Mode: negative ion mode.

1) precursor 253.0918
59.0136	100 <C2H3O2->
89.0243	4 <C3H5O3->
101.0241	4 <C4H5O3->
161.0452	8 <C6H9O5- (C3H8O3 lost)>
193.0710	25 <C7H13O6- (C2H4O2 lost)>
Assignment: Ion formula C9H17O8-; adduct and structure open. Likely class: Organooxygen compounds. It comes off at 0.4 min. Collision energy 30.

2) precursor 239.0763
59.0136	100 <C2H3O2->
62.9907	9
71.0135	13 <C3H3O2->
87.0085	15 <C3H3O3->
88.0402	13
89.0240	63 <C3H5O3->
96.9594	10
101.0240	17 <C4H5O3->
114.0560	10
140.9593	18
147.9715	9
148.9670	69
149.9686	11
161.0447	15 <C6H9O5- (C2H6O3 lost)>
164.0379	39
165.0397	29 <C5H9O6- (C3H6O2 lost)>
166.9779	9
179.0554	81 <C6H11O6- (C2H4O2 lost)>
201.0247	9
214.0564	9
221.0658	9 <C8H13O7- (H2O lost)>
239.0760	12 <C8H15O8- precursor>
Assignment: Ion formula C8H15O8-; adduct and structure open. It comes off at 0.4 min. Collision energy 30.

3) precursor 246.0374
74.0245	26 <C2H4NO2->
89.0241	57 <C3H5O3->
116.0713	4 <C5H10NO2->
118.0505	100 <C4H8NO3->
149.0451	5 <C5H9O5- (H4NO3P lost)>
186.0249	4
186.9917	4
205.0023	8
Assignment: Level 4: C5H13NO8P-. It comes off at 0.4 min. Collision energy 30.

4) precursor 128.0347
55.0187	2 <C3H3O- (C2H3NO2 lost)>
57.0343	1 <C3H5O- (C2HNO2 lost)>
84.0451	1 <C4H6NO- (CO2 lost)>
85.0291	1 <C4H5O2- (HNCO lost)>
128.0347	100 <C5H6NO3- precursor>
Assignment: Likely formula C5H7NO3 ([M-H]-, ion C5H6NO3-). It comes off at 0.4 min. Collision energy 30.
Structure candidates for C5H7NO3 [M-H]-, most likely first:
  0.10 dimethadione, CC1(C)OC(=O)N=C1O
  0.10 5-methyl-1,3-oxazinane-2,4-dione, CC1COC(=O)NC1=O
  0.06 Pyroglutamic acid, O=C1CCC(C(=O)O)N1
  0.03 CC1NC(=O)C(O)=C1O (in silico)
  0.03 CC1CNC(=O)OC1=O (in silico)
  0.68 something else

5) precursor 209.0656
57.0343	21 <C3H5O->
59.0136	40 <C2H3O2->
71.0136	11 <C3H3O2->
85.0292	99 <C4H5O2->
87.0084	25 <C3H3O3->
89.0241	19 <C3H5O3->
99.0084	6 <C4H3O3->
101.0241	11 <C4H5O3->
111.0085	6 <C5H3O3- (C2H10O4 lost)>
119.0346	6 <C4H7O4- (C3H6O3 lost)>
129.0189	40 <C5H5O4- (C2H8O3 lost)>
148.9669	4
159.0293	12 <C6H7O5- (CH6O2 lost)>
209.0659	100 <C7H13O7- precursor>
Assignment: Ion formula C7H13O7-; adduct and structure open. It comes off at 0.4 min. Collision energy 30.

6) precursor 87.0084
41.0032	3 <C2HO- (CH2O2 lost)>
42.0348	1
43.0188	9 <C2H3O- (CO2 lost)>
57.0343	1
59.0136	1 <C2H3O2- (CO lost)>
71.0135	1
87.0084	100 <C3H3O3- precursor>
Assignment: Ion formula C3H3O3-; adduct and structure open. It comes off at 0.4 min. Collision energy 30.

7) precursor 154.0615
41.9984	1 <CNO->
67.0298	2 <C3H3N2- (C3H5NO2 lost)>
72.0089	4 <C2H2NO2- (C4H6N2 lost)>
80.0377	2 <C4H4N2-•>
81.0455	4 <C4H5N2- (*Cc1cnc[nH]1)>
93.0454	22 <C5H5N2- (CH3NO2 lost)>
108.0563	4 <C5H6N3- (CH2O2 lost)>
109.0403	3 <C5H5N2O- (CH3NO lost)>
110.0719	10 <C5H8N3- (CO2 lost)>
111.0193	1
136.0511	7 <C6H6N3O- (H2O lost)>
137.0351	23 <C6H5N2O2- (NH3 lost)>
154.0615	100 <C6H8N3O2- precursor>
Assignment: Level 2: histidine | C6H9N3O2 | [M-H]- | NC(Cc1cnc[nH]1)C(=O)O. Compound class: Organic acids and derivatives > Carboxylic acids and derivatives. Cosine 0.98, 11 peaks. It comes off at 0.4 min. Collision energy 30.

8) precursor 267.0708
59.0136	8 <C2H3O2->
71.0136	7 <C3H3O2->
75.0085	5 <C2H3O3->
85.0292	7 <C4H5O2->
89.0241	100 <C3H5O3->
110.0720	19
113.0240	18 <C5H5O3->
114.0555	7
129.1028	6
148.9672	5
150.0417	6
153.0664	6
154.0617	10
167.0375	5
169.0974	6
177.0399	4 <C6H9O6- (C3H6O3 lost)>
205.1449	4
223.1555	14
267.0710	46 <C9H15O9- precursor>
Assignment: Ion formula C9H15O9-; adduct and structure open. It comes off at 0.4 min. Collision energy 30.

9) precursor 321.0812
59.0136	6 <C2H3O2->
69.0343	6 <C4H5O->
73.0293	16 <C3H5O2->
85.0292	25 <C4H5O2->
87.0084	100 <C3H3O3->
89.0242	5 <C3H5O3->
97.0291	21 <C5H5O2->
103.0397	17 <C4H7O3->
113.0240	11 <C5H5O3->
115.0032	15 <C4H3O4->
115.0396	6 <C5H7O3->
128.0349	11
146.0458	5
149.0449	17 <C5H9O5->
157.0139	13 <C6H5O5->
175.0241	60 <C6H7O6->
189.0573	5
203.0229	5
217.0344	29 <C8H9O7->
230.0486	12
257.1133	5
303.0653	5
Assignment: Likely formula C12H18O10 ([M-H]-, ion C12H17O10-). It comes off at 0.4 min. Collision energy 30.
Structure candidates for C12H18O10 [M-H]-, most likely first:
  0.08 CC(O)C(O)C(O)C(C=O)OC1OC(C(=O)O)=CC(O)C1O
  0.07 Lepidimoic acid, CC1OC(O)C(OC2OC(C(=O)O)=CC(O)C2O)C(O)C1O
  0.04 CC(O)C1OC(O)C(OC2OC(C(=O)O)=CC(O)C2O)C1O
  0.81 something else

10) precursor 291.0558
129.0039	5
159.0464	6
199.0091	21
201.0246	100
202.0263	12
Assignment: Unknown. It comes off at 0.4 min. Collision energy 30.

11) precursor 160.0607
57.0343	10 <C3H5O->
58.0296	60 <C2H4NO->
59.0136	6 <C2H3O2->
72.0452	26 <C3H6NO- (C3H4O3 lost)>
74.0244	100 <C2H4NO2- (C4H6O2 lost)>
86.0608	5 <C4H8NO- (C2H2O3 lost)>
88.0400	23 <C3H6NO2- (C3H4O2 lost)>
98.0243	30 <C4H4NO2- (C2H6O2 lost)>
98.0606	8 <C5H8NO- (CH2O3 lost)>
99.0447	9 <C5H7O2- (CH3NO2 lost)>
101.0239	5 <C4H5O3- (C2H5NO lost)>
114.0556	16 <C5H8NO2- (CH2O2 lost)>
116.0348	67 <C4H6NO3- (C2H4O lost)>
116.0711	6 <C5H10NO2- (CO2 lost)>
118.0505	22 <C4H8NO3- (C2H2O lost)>
130.0504	7 <C5H8NO3- (CH2O lost)>
142.0504	15 <C6H8NO3- (H2O lost)>
160.0607	93 <C6H10NO4- precursor>
Assignment: Ion formula C6H10NO4-; adduct and structure open. It comes off at 0.4 min. Collision energy 30.

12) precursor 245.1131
71.0136	6 <C3H3O2->
88.0401	13 <C3H6NO2->
89.0241	11 <C3H5O3->
102.0556	4 <C4H8NO2->
114.0242	39
115.0032	19 <C4H3O4->
115.0871	7 <C5H11N2O->
116.0712	24 <C5H10NO2->
117.0188	10 <C4H5O4->
128.0347	15 <C5H6NO3->
129.0671	4 <C5H9N2O2->
129.1028	59 <C6H13N2O->
130.0869	22 <C6H12NO2->
132.0348	9
157.1339	14 <C8H17N2O- (C2O4 lost)>
172.9759	10
183.1131	8 <C9H15N2O2- (CH2O3 lost)>
186.0446	4
201.1236	50 <C9H17N2O3- (CO2 lost)>
226.1189	7
227.1024	19 <C10H15N2O4- (H2O lost)>
245.1129	100 <C10H17N2O5- precursor>
Assignment: Likely formula C10H18N2O5 ([M-H]-, ion C10H17N2O5-). Likely class: Carboxylic acids and derivatives. It comes off at 0.4 min. Collision energy 30.

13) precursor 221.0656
57.0344	5 <C3H5O->
59.0136	25 <C2H3O2->
64.9522	4
71.0136	23 <C3H3O2->
75.0084	23 <C2H3O3->
85.0292	23 <C4H5O2->
89.0240	81 <C3H5O3->
99.0083	4 <C4H3O3->
99.0446	3
101.0239	3 <C4H5O3->
113.0240	11 <C5H5O3->
131.0345	6 <C5H7O4- (C3H6O3 lost)>
135.0476	3
143.0344	4 <C6H7O4- (C2H6O3 lost)>
148.9906	22
149.0453	4 <C5H9O5- (C3H4O2 lost)>
161.0448	5 <C6H9O5- (C2H4O2 lost)>
203.0558	4 <C8H11O6- (H2O lost)>
221.0656	100 <C8H13O7- precursor>
Assignment: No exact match. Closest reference: Gluconic acid, O=C(O)C(O)C(O)C(O)C(O)CO ([M-H-H2O]- 177.0405), shifted by +44.0262 (+C2H4O). Ion formula C8H13O7-. The link is tentative. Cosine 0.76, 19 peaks. It comes off at 0.4 min. Collision energy 30.

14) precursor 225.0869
82.0295	51 <C4H4NO->
112.0400	9 <C5H6NO2->
153.0663	4 <C7H9N2O2- (C3H4O2 lost)>
181.0975	100 <C9H13N2O2- (CO2 lost)>
182.1012	6
225.0871	62 <C10H13N2O4- precursor>
Assignment: Ion formula C10H13N2O4-; adduct and structure open. Likely class: Carboxylic acids and derivatives. It comes off at 0.4 min. Collision energy 30.

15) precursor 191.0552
59.0136	100 <C2H3O2->
73.0292	15 <C3H5O2->
85.0292	5 <C4H5O2->
102.0556	5
103.0397	6 <C4H7O3- (C3H4O3 lost)>
131.0344	24 <C5H7O4- (C2H4O2 lost)>
146.0453	15
191.0554	8 <C7H11O6- precursor>
Assignment: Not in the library, but it fragments like Rhamnose (CC1OC(O)C(O)C(O)C1O) offset by +27.9949 = +CO. Ion C7H11O6-, neutral C7H12O6. The formula is firmer than the structure. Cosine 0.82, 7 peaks. It comes off at 0.4 min. Collision energy 30.

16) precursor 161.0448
57.0343	89 <C3H5O->
59.0136	23 <C2H3O2- acetate or sugar cross-ring ion>
99.0448	100 <C5H7O2- (CH2O3 lost)>
101.0240	42 <C4H5O3- (*C(C)(O)CC(=O)O)>
161.0449	61 <C6H9O5- precursor>
Assignment: Putatively Meglutol (C6H10O5, [M-H]-): CC(O)(CC(=O)O)CC(=O)O. Belongs to Lipids and lipid-like molecules / Fatty Acyls. It comes off at 0.4 min. Collision energy 30.

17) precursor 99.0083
55.0187	79 <C3H3O- (CO2 lost)>
99.0084	100 <C4H3O3- precursor>
Assignment: Likely formula C4H4O3 ([M-H]-, ion C4H3O3-). It comes off at 0.4 min. Collision energy 30.
Structure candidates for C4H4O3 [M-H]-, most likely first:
  0.23 Succinic anhydride, O=C1CCC(=O)O1
  0.05 2-hydroxybuta-2,3-dienoic acid, C=C=C(O)C(=O)O
  0.72 something else

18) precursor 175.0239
58.0296	5
69.0343	19 <C4H5O->
87.0448	21 <C4H7O2- (C2O4 lost)>
100.0764	5
113.0240	13 <C5H5O3- (CH2O3 lost)>
128.0712	21
131.0345	8 <C5H7O4- (CO2 lost)>
132.0661	4
157.0135	100 <C6H5O5- (H2O lost)>
158.0169	4
175.0241	22 <C6H7O6- precursor>
Assignment: C6H8O6, seen as [M-H]-. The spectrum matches Tricarballylic acid, O=C(O)CC(CC(=O)O)C(=O)O (MSI level 2). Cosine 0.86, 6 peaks. It comes off at 0.4 min. Collision energy 30.

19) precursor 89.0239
41.0031	2 <C2HO- (CH4O2 lost)>
43.0188	19 <C2H3O- (CH2O2 lost)>
71.0136	1 <C3H3O2- (H2O lost)>
87.0085	1
89.0241	100 <C3H5O3- precursor>
Assignment: Ion formula C3H5O3-; adduct and structure open. It comes off at 0.4 min. Collision energy 30.

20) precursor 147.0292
44.9980	3 <CHO2->
46.9959	11
57.0343	27 <C3H5O- (C2H2O4 lost)>
59.0136	50 <C2H3O2- (C3H4O3 lost)>
67.0551	3
71.0500	5
74.0244	6
84.0452	3
85.0292	59 <C4H5O2- (CH2O3 lost)>
87.0084	60 <C3H3O3- (C2H4O2 lost)>
89.0240	3 <C3H5O3- (C2H2O2 lost)>
101.0240	11 <C4H5O3- (CH2O2 lost)>
101.0604	25
102.0557	29
103.0397	26 <C4H7O3- (CO2 lost)>
116.0349	4
128.0349	17
129.0189	67 <C5H5O4- (H2O lost)>
129.0550	10
147.0294	100 <C5H7O5- precursor>
Assignment: Ion formula C5H7O5-; adduct and structure open. It comes off at 0.5 min. Collision energy 30.

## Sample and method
Sample origin: Medicago sativa (alfalfa silage)
MS platform: Thermo Orbitrap Exploris 120
Study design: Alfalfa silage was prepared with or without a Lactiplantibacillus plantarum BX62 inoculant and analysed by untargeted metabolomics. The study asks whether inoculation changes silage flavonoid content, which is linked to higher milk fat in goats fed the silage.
Run details: material: alfalfa silage; method: negative mode; treatment: no inoculation (water spray control); factor: No inoculation; chromatography: Reversed phase; Phenomenex Kinetex HILIC (50 x 2.1 mm, 2.6 μm)
Data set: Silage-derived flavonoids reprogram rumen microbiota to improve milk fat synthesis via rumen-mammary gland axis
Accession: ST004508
